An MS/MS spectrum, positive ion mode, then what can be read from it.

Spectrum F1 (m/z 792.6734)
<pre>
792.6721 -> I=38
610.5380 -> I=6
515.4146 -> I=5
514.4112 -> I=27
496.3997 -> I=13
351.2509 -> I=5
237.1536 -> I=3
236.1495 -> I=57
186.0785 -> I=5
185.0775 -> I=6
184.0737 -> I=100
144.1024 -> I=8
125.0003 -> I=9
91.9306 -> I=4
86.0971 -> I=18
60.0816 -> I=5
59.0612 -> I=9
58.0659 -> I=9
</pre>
Lipid: DGTS 38:2 (C48H89NO7, [M+H]+). Eluted at 821 s.
Assigned peaks: 792.6721 precursor; 514.4112 C29H56NO6+; 496.3997 C29H54NO5+; 236.1495 C10H22NO5+; 144.1024 C7H14NO2+; 58.0659 C3H8N+

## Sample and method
Organism or sample type: Homo sapiens
MS platform: Q-Exactive
Preparation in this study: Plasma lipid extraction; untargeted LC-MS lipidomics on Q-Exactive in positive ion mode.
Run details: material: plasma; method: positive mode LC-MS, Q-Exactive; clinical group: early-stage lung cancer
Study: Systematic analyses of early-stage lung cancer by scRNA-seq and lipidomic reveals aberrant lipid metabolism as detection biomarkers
